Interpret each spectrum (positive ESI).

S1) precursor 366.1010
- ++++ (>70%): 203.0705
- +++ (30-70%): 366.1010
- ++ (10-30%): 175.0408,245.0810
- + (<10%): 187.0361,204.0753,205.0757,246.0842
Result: Composition C17H20NO6S+; not identified further. Retention 2.4 min.
Fragment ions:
  175.0408 = C7H11O3S+ (loss of C10H9NO3)
  203.0705 = C12H11O3+ (loss of C5H9NO3S)
  245.0810 = C14H13O4+ (loss of C3H7NO2S)
  366.1010 = C17H20NO6S+ (precursor)

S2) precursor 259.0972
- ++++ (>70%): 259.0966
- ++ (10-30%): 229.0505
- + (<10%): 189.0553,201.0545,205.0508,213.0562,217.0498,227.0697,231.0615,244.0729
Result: Composition C15H15O4+; not identified further. Retention 0.3 min.
Fragment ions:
  189.0553 = C11H9O3+ (loss of C4H6O)
  201.0545 = C12H9O3+ (loss of C3H6O)
  205.0508 = C11H9O4+ (loss of C4H6)
  213.0562 = C13H9O3+ (loss of C2H6O)
  217.0498 = C12H9O4+ (loss of C3H6)
  227.0697 = C14H11O3+ (loss of CH4O)
  229.0505 = C13H9O4+ (loss of C2H6)
  259.0966 = C15H15O4+ (precursor)

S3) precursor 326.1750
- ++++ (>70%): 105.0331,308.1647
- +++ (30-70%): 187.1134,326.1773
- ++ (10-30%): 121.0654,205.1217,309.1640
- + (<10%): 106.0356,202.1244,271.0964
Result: Likely formula C20H23NO3 ([M+H]+, ion C20H24NO3+). Retention 5.4 min.
Fragment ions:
  105.0331 = C7H5O+
  121.0654 = C8H9O+
  187.1134 = C13H15O+ (loss of C7H9NO2)
  202.1244 = C13H16NO+ (loss of C7H8O2)
  205.1217 = C13H17O2+ (loss of C7H7NO)
  308.1647 = C20H22NO2+ (loss of H2O)
  326.1773 = C20H24NO3+ (precursor)

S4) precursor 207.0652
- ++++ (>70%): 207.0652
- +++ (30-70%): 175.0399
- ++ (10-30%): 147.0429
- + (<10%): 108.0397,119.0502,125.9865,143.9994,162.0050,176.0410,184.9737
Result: Composition C11H11O4+; not identified further. Possibly formed in the source. Retention 2.3 min.
Fragment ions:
  119.0502 = C8H7O+ (loss of C3H4O3)
  147.0429 = C9H7O2+ (loss of C2H4O2)
  175.0399 = C10H7O3+ (loss of CH4O)
  207.0652 = C11H11O4+ (precursor)

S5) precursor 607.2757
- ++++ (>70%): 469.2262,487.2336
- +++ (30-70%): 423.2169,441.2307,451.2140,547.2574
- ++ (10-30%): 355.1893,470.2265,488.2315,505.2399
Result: Likely formula C31H42O12 ([M+H]+, ion C31H43O12+). Retention 3.8 min.
Fragment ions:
  355.1893 = C22H27O4+
  423.2169 = C26H31O5+ (loss of C5H12O7)
  451.2140 = C20H35O11+ (loss of C11H8O)
  487.2336 = C27H35O8+ (loss of C4H8O4)
  505.2399 = C27H37O9+ (loss of C4H6O3)
  547.2574 = C29H39O10+ (loss of C2H4O2)

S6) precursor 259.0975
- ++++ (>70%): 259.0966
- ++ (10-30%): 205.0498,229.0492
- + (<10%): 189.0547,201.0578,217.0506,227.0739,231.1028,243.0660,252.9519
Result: Likely formula C15H14O4 ([M+H]+, ion C15H15O4+). Retention 6.9 min.
Fragment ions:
  189.0547 = C11H9O3+ (loss of C4H6O)
  205.0498 = C11H9O4+ (loss of C4H6)
  217.0506 = C12H9O4+ (loss of C3H6)
  229.0492 = C13H9O4+ (loss of C2H6)
  231.1028 = C14H15O3+ (loss of CO)
  243.0660 = C14H11O4+ (loss of CH4)
  259.0966 = C15H15O4+ (precursor)

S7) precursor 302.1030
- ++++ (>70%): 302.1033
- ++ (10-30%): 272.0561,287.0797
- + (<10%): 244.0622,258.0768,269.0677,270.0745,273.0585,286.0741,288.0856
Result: Likely formula C16H15NO5 ([M+H]+, ion C16H16NO5+). Retention 4.9 min.
Possible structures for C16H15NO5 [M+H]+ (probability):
  Citrusinine I, COc1cc(O)c2c(=O)c3cccc(O)c3n(C)c2c1OC, p=30%
  1,5-dihydroxy-2,3-dimethoxy-10-methyl-9-acridone, COc1cc2c(c(O)c1OC)c(=O)c1cccc(O)c1n2C, p=6%
  none of these, p=64%
Fragment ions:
  244.0622 = C13H10NO4+ (loss of C3H6O)
  258.0768 = C14H12NO4+ (loss of C2H4O)
  270.0745 = C15H12NO4+ (loss of CH4O)
  272.0561 = C14H10NO5+ (loss of C2H6)
  302.1033 = C16H16NO5+ (precursor)

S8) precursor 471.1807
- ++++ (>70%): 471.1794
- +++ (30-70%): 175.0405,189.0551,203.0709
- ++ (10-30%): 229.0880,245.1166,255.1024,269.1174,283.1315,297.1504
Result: Likely formula C29H26O6 ([M+H]+, ion C29H27O6+). Retention 6.7 min.
Fragment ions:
  175.0405 = C10H7O3+
  189.0551 = C11H9O3+
  203.0709 = C12H11O3+
  229.0880 = C14H13O3+
  245.1166 = C15H17O3+
  255.1024 = C16H15O3+
  269.1174 = C17H17O3+
  283.1315 = C18H19O3+ (loss of C11H8O3)
  297.1504 = C19H21O3+ (loss of C10H6O3)
  471.1794 = C29H27O6+ (precursor)

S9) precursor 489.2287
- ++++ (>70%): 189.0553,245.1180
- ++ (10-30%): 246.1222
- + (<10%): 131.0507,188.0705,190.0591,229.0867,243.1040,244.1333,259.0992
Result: Composition C30H33O6+; not identified further. Retention 6.4 min.
Fragment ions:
  189.0553 = C11H9O3+
  245.1180 = C15H17O3+

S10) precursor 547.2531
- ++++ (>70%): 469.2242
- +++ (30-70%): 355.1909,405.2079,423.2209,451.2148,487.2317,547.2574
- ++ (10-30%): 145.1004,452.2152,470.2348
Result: Composition C29H39O10+; not identified further. Retention 3.7 min.
Fragment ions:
  145.1004 = C11H13+
  355.1909 = C22H27O4+ (loss of C7H12O6)
  405.2079 = C26H29O4+ (loss of C3H10O6)
  451.2148 = C27H31O6+ (loss of C2H8O4)
  469.2242 = C27H33O7+ (loss of C2H6O3)
  487.2317 = C27H35O8+ (loss of C2H4O2)
  547.2574 = C29H39O10+ (precursor)

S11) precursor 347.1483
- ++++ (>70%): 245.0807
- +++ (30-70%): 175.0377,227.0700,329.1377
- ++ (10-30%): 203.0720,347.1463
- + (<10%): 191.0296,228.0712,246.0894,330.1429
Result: Likely formula C19H22O6 ([M+H]+, ion C19H23O6+). Likely class: Coumarins and derivatives. Retention 5.9 min.
Possible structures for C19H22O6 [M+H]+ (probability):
  CC(C)CC(=O)OC1C(O)c2c(ccc3ccc(=O)oc23)OC1(C)C, p=47%
  CCC(C)C(=O)OC1C(O)c2c(ccc3ccc(=O)oc23)OC1(C)C, p=8%
  CC(C)CC(=O)OC1c2c(ccc3ccc(=O)oc23)OC(C)(C)C1O, p=3%
  none of these, p=42%
Fragment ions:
  175.0377 = C10H7O3+ (loss of C9H16O3)
  203.0720 = C12H11O3+ (loss of C7H12O3)
  227.0700 = C14H11O3+ (loss of C5H12O3)
  245.0807 = C14H13O4+ (loss of C5H10O2)
  329.1377 = C19H21O5+ (loss of H2O)
  347.1463 = C19H23O6+ (precursor)

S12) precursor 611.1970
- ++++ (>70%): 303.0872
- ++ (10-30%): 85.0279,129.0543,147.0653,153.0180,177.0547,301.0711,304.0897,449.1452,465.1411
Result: Tentative: Hesperidin (C28H34O15, [M+H]+), COc1ccc(C2CC(=O)c3c(O)cc(OC4OC(COC5OC(C)C(O)C(O)C5O)C(O)C(O)C4O)cc3O2)cc1O, or a close isomer. The spectrum does not separate it from Neohesperidin (COc1ccc(C2CC(=O)c3c(O)cc(OC4OC(CO)C(O)C(O)C4OC4OC(C)C(O)C(O)C4O)cc3O2)cc1O). Retention 2.8 min.
Fragment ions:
  85.0279 = C4H5O2+
  129.0543 = C6H9O3+
  147.0653 = C6H11O4+
  153.0180 = C7H5O4+
  177.0547 = C10H9O3+
  303.0872 = C16H15O6+
  449.1452 = C22H25O10+ (loss of C6H10O5)
  465.1411 = C22H25O11+ (loss of C6H10O4)

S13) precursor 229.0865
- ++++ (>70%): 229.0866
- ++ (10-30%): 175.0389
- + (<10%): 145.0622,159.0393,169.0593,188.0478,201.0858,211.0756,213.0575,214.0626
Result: Composition C14H13O3+; not identified further. Retention 2.6 min.
Possible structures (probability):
  Marmesin, CC(C)(O)C1Cc2cc3ccc(=O)oc3cc2O1 as [M+H-H2O]+, p=30%
  2-prop-1-en-2-yl-2,3-dihydrofuro[2,3-g]chromen-6-one, C=C(C)C1Cc2cc3oc(=O)ccc3cc2O1 as [M+H]+, p=7%
  Seselin, CC1(C)C=Cc2c(ccc3ccc(=O)oc23)O1 as [M+H]+, p=6%
  none of these, p=57%
Fragment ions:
  175.0389 = C10H7O3+ (loss of C4H6)
  211.0756 = C14H11O2+ (loss of H2O)
  229.0866 = C14H13O3+ (precursor)

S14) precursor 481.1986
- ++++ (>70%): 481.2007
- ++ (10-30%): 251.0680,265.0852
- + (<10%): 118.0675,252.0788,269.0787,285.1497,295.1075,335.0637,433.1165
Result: No annotation. Retention 7.1 min.

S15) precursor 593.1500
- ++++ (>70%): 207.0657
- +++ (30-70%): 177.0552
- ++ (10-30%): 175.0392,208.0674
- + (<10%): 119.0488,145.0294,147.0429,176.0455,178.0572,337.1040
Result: Likely formula C27H28O15 ([M+H]+, ion C27H29O15+). Retention 2.3 min.
Fragment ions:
  145.0294 = C9H5O2+
  147.0429 = C9H7O2+
  175.0392 = C10H7O3+
  177.0552 = C10H9O3+
  207.0657 = C11H11O4+
  337.1040 = C20H17O5+

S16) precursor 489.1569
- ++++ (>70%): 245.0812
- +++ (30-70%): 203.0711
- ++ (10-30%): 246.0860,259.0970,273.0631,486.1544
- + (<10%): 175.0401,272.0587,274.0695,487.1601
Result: Composition C28H25O8+; not identified further. Retention 6.4 min.
Fragment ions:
  175.0401 = C10H7O3+
  203.0711 = C12H11O3+
  245.0812 = C14H13O4+
  259.0970 = C15H15O4+

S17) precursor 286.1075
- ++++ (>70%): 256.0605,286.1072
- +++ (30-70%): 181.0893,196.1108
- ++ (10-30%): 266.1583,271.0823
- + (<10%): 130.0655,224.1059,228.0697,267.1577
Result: Likely formula C16H15NO4 ([M+H]+, ion C16H16NO4+). Retention 5.8 min.
Fragment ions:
  130.0655 = C9H8N+ (loss of C7H8O4)
  196.1108 = C14H14N+ (loss of C2H2O4)
  224.1059 = C15H14NO+ (loss of CH2O3)
  256.0605 = C14H10NO4+ (loss of C2H6)
  286.1072 = C16H16NO4+ (precursor)

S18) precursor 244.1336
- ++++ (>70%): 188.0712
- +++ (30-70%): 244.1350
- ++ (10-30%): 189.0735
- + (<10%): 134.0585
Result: Likely formula C15H17NO2 ([M+H]+, ion C15H18NO2+). Likely class: Quinolines and derivatives. Retention 4.8 min.
Possible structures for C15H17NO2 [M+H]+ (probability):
  Cn1c(=O)c2c(c3ccccc31)OC(C)(C)CC2, p=20%
  none of these, p=80%
Fragment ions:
  134.0585 = C8H8NO+ (loss of C7H10O)
  188.0712 = C11H10NO2+ (loss of C4H8)
  244.1350 = C15H18NO2+ (precursor)

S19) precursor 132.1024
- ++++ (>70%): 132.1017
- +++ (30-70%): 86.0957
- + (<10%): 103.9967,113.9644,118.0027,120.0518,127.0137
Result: Likely formula C6H13NO2 ([M+H]+, ion C6H14NO2+). Retention 0.4 min.
Possible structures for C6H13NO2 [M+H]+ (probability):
  Isoleucine, CCC(C)C(N)C(=O)O, p=21%
  Leucine, CC(C)CC(N)C(=O)O, p=6%
  none of these, p=73%
Fragment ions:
  86.0957 = C5H12N+ (loss of CH2O2)
  132.1017 = C6H14NO2+ (precursor)

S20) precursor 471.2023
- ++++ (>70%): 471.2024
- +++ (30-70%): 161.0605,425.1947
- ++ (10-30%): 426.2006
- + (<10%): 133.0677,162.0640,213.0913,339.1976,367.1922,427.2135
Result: C26H30O8, [M+H]+: Limonin or an isomer (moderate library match). CC1(C)OC2CC(=O)OCC23C1CC(=O)C1(C)C3CCC2(C)C(c3ccoc3)OC(=O)C3OC321. Retention 4.9 min.
Fragment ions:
  161.0605 = C10H9O2+
  213.0913 = C14H13O2+
  339.1976 = C22H27O3+ (loss of C4H4O5)
  367.1922 = C23H27O4+ (loss of C3H4O4)
  425.1947 = C25H29O6+ (loss of CH2O2)
  427.2135 = C25H31O6+ (loss of CO2)
  471.2024 = C26H31O8+ (precursor)

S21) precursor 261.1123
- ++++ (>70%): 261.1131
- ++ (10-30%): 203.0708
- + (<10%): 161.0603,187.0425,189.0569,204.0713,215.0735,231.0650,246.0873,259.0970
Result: Composition C15H17O4+; not identified further. Retention 3.9 min.
Fragment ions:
  161.0603 = C10H9O2+ (loss of C5H8O2)
  203.0708 = C12H11O3+ (loss of C3H6O)
  231.0650 = C13H11O4+ (loss of C2H6)
  261.1131 = C15H17O4+ (precursor)

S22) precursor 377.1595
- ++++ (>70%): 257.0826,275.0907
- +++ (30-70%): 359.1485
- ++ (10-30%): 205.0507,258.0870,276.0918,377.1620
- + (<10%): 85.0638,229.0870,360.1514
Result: Likely formula C20H24O7 ([M+H]+, ion C20H25O7+). Retention 6.4 min.
Fragment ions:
  85.0638 = C5H9O+
  205.0507 = C11H9O4+ (loss of C9H16O3)
  229.0870 = C14H13O3+ (loss of C6H12O4)
  257.0826 = C15H13O4+ (loss of C5H12O3)
  275.0907 = C15H15O5+ (loss of C5H10O2)
  359.1485 = C20H23O6+ (loss of H2O)
  377.1620 = C20H25O7+ (precursor)

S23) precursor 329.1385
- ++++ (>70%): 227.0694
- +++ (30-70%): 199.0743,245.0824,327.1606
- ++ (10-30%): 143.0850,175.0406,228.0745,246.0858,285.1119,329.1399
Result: Composition C19H21O5+; not identified further. Retention 6.6 min.
Possible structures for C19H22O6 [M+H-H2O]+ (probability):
  CC(C)CC(=O)OC1C(O)c2c(ccc3ccc(=O)oc23)OC1(C)C, p=8%
  CC(C)CC(=O)OC1c2c(ccc3ccc(=O)oc23)OC(C)(C)C1O, p=5%
  none of these, p=87%
Fragment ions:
  143.0850 = C11H11+ (loss of C8H10O5)
  175.0406 = C10H7O3+ (loss of C9H14O2)
  199.0743 = C13H11O2+ (loss of C6H10O3)
  227.0694 = C14H11O3+ (loss of C5H10O2)
  245.0824 = C14H13O4+ (loss of C5H8O)
  285.1119 = C17H17O4+ (loss of C2H4O)
  329.1399 = C19H21O5+ (precursor)

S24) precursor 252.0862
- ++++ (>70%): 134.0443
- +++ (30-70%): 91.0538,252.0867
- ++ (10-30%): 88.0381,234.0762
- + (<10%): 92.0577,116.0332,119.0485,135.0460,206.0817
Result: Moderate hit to Phenylacetylaspartic acid, O=C(O)CC(NC(=O)Cc1ccccc1)C(=O)O; C12H13NO5 as [M+H]+. The formula is firmer than the structure. Retention 1.8 min.
Fragment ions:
  88.0381 = C3H6NO2+ (loss of C9H8O3)
  91.0538 = C7H7+ (loss of C5H7NO5)
  116.0332 = C4H6NO3+ (loss of C8H8O2)
  134.0443 = C4H8NO4+ (loss of C8H6O)
  206.0817 = C11H12NO3+ (loss of CH2O2)
  234.0762 = C12H12NO4+ (loss of H2O)
  252.0867 = C12H14NO5+ (precursor)

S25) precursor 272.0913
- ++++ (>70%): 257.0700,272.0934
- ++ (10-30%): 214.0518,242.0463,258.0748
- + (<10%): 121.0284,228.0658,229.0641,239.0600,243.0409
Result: Likely formula C15H13NO4 ([M+H]+, ion C15H14NO4+). Retention 4.6 min.
Fragment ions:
  214.0518 = C12H8NO3+ (loss of C3H6O)
  242.0463 = C13H8NO4+ (loss of C2H6)
  272.0934 = C15H14NO4+ (precursor)

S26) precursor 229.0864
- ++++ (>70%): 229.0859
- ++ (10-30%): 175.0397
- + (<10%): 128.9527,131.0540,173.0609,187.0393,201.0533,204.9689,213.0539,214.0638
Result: Composition C14H13O3+; not identified further. Retention 1.5 min.
Fragment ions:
  173.0609 = C11H9O2+ (loss of C3H4O)
  175.0397 = C10H7O3+ (loss of C4H6)
  187.0393 = C11H7O3+ (loss of C3H6)
  201.0533 = C12H9O3+ (loss of C2H4)
  213.0539 = C13H9O3+ (loss of CH4)
  229.0859 = C14H13O3+ (precursor)

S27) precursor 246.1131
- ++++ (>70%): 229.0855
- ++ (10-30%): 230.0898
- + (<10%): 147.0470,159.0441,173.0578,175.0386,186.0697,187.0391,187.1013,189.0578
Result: Composition C14H16NO3+; not identified further. Likely class: Coumarins and derivatives. Retention 5.5 min.
Possible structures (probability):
  Seselin, CC1(C)C=Cc2c(ccc3ccc(=O)oc23)O1 as [M+NH4]+, p=10%
  3-amino-2,2-dimethyl-3,4-dihydropyrano[3,2-g]chromen-8-one, CC1(C)Oc2cc3oc(=O)ccc3cc2CC1N as [M+H]+, p=8%
  2,2-dimethylpyrano[3,2-h]chromen-9-one, CC1(C)C=Cc2ccc3ccc(=O)oc3c2O1 as [M+NH4]+, p=4%
  angenomalin, C=C(C)C1Cc2c(ccc3ccc(=O)oc23)O1 as [M+NH4]+, p=3%
  none of these, p=75%
Fragment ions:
  159.0441 = C10H7O2+ (loss of C4H9NO)
  175.0386 = C10H7O3+ (loss of C4H9N)
  187.0391 = C11H7O3+ (loss of C3H9N)
  229.0855 = C14H13O3+ (loss of NH3)

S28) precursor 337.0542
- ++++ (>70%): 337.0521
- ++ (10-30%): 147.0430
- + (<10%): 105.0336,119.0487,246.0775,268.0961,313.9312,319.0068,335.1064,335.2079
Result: No confident match or formula. Retention 1.4 min.

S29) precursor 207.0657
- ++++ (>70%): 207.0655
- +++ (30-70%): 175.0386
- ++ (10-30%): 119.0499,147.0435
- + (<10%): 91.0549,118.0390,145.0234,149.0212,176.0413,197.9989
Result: Composition C11H11O4+; not identified further. Likely class: Cinnamic acids and derivatives. Possibly formed in the source. Retention 2.8 min.
Fragment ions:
  91.0549 = C7H7+ (loss of C4H4O4)
  119.0499 = C8H7O+ (loss of C3H4O3)
  147.0435 = C9H7O2+ (loss of C2H4O2)
  175.0386 = C10H7O3+ (loss of CH4O)
  207.0655 = C11H11O4+ (precursor)

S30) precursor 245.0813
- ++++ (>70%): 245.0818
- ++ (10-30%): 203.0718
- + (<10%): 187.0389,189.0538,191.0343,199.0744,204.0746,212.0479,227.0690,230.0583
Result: Composition C14H13O4+; not identified further. Retention 3.8 min.
Fragment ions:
  187.0389 = C11H7O3+ (loss of C3H6O)
  189.0538 = C11H9O3+ (loss of C3H4O)
  191.0343 = C10H7O4+ (loss of C4H6)
  199.0744 = C13H11O2+ (loss of CH2O2)
  203.0718 = C12H11O3+ (loss of C2H2O)
  227.0690 = C14H11O3+ (loss of H2O)
  245.0818 = C14H13O4+ (precursor)

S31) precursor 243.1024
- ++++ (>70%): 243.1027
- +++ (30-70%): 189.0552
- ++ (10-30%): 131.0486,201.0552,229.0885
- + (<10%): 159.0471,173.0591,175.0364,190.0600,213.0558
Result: Composition C15H15O3+; not identified further. Likely class: Coumarins and derivatives. Retention 5.4 min.
Fragment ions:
  131.0486 = C9H7O+ (loss of C6H8O2)
  173.0591 = C11H9O2+ (loss of C4H6O)
  189.0552 = C11H9O3+ (loss of C4H6)
  201.0552 = C12H9O3+ (loss of C3H6)
  213.0558 = C13H9O3+ (loss of C2H6)
  243.1027 = C15H15O3+ (precursor)

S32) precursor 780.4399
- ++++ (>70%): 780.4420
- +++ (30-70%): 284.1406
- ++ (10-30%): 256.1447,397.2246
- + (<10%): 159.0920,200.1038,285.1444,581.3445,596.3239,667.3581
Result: Likely formula C39H57N9O8 ([M+H]+, ion C39H58N9O8+). Retention 4.7 min.
Fragment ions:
  159.0920 = C10H11N2+
  200.1038 = C8H14N3O3+
  256.1447 = C15H18N3O+
  780.4420 = C39H58N9O8+ (precursor)

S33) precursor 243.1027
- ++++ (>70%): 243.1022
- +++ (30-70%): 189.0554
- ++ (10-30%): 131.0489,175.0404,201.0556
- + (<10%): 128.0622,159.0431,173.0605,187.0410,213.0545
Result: Composition C15H15O3+; not identified further. Likely class: Coumarins and derivatives. Retention 6.0 min.
Fragment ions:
  131.0489 = C9H7O+ (loss of C6H8O2)
  159.0431 = C10H7O2+ (loss of C5H8O)
  173.0605 = C11H9O2+ (loss of C4H6O)
  175.0404 = C10H7O3+ (loss of C5H8)
  189.0554 = C11H9O3+ (loss of C4H6)
  201.0556 = C12H9O3+ (loss of C3H6)
  213.0545 = C13H9O3+ (loss of C2H6)
  243.1022 = C15H15O3+ (precursor)

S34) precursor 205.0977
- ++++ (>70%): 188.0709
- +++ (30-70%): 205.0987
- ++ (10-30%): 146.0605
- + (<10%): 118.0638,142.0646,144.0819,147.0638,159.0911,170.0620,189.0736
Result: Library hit: Tryptophan; C11H12N2O2; [M+H]+; NC(Cc1c[nH]c2ccccc12)C(=O)O. Could also be O=C(O)CNCc1c[nH]c2ccccc12. Retention 1.3 min.
Fragment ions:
  118.0638 = C8H8N+ (loss of C3H5NO2)
  144.0819 = C10H10N+ (loss of CH3NO2)
  146.0605 = C9H8NO+ (loss of C2H5NO)
  159.0911 = C10H11N2+ (loss of CH2O2)
  188.0709 = C11H10NO2+ (loss of NH3)
  205.0987 = C11H13N2O2+ (precursor)

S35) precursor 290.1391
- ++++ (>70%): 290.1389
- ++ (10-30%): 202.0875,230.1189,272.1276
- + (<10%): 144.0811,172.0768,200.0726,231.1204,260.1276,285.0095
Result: Likely formula C16H19NO4 ([M+H]+, ion C16H20NO4+). Likely class: Quinolines and derivatives. Retention 1.6 min.
Fragment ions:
  144.0811 = C10H10N+ (loss of C6H10O4)
  172.0768 = C11H10NO+ (loss of C5H10O3)
  202.0875 = C12H12NO2+ (loss of C4H8O2)
  230.1189 = C14H16NO2+ (loss of C2H4O2)
  260.1276 = C15H18NO3+ (loss of CH2O)
  272.1276 = C16H18NO3+ (loss of H2O)
  290.1389 = C16H20NO4+ (precursor)

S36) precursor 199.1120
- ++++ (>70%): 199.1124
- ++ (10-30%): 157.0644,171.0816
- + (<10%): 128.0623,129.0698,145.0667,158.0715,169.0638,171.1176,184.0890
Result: Composition C14H15O+; not identified further. Retention 4.6 min.
Fragment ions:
  129.0698 = C10H9+ (loss of C4H6O)
  157.0644 = C11H9O+ (loss of C3H6)
  169.0638 = C12H9O+ (loss of C2H6)
  171.0816 = C12H11O+ (loss of C2H4)
  171.1176 = C13H15+ (loss of CO)
  199.1124 = C14H15O+ (precursor)

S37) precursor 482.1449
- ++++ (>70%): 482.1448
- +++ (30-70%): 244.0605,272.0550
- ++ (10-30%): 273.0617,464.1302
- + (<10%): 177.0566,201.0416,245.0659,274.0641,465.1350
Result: Likely formula C25H23NO9 ([M+H]+, ion C25H24NO9+). Retention 5.3 min.
Fragment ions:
  244.0605 = C13H10NO4+
  272.0550 = C14H10NO5+
  273.0617 = C11H13O8+
  464.1302 = C25H22NO8+ (loss of H2O)
  482.1448 = C25H24NO9+ (precursor)

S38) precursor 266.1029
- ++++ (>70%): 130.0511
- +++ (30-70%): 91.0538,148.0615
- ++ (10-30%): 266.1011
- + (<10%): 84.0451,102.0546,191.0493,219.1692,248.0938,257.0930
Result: C13H15NO5, [M+H]+: N-Phenylacetylglutamic acid or an isomer (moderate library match). O=C(O)CCC(NC(=O)Cc1ccccc1)C(=O)O. Retention 1.9 min.
Fragment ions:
  84.0451 = C4H6NO+ (loss of C9H10O4)
  91.0538 = C7H7+ (loss of C6H9NO5)
  102.0546 = C4H8NO2+ (loss of C9H8O3)
  130.0511 = C5H8NO3+ (loss of C8H8O2)
  148.0615 = C5H10NO4+ (loss of C8H6O)
  266.1011 = C13H16NO5+ (precursor)

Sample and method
Organism or sample type: Citrus sinensis
Mass spectrometer: maXis 4G
Preparation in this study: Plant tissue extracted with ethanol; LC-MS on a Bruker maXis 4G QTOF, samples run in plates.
Hlb disease rating: 4.5
Strain: Parson Brown
Health: Sick
Material: Roots
Genotype: rootstock: Sour Orange
Data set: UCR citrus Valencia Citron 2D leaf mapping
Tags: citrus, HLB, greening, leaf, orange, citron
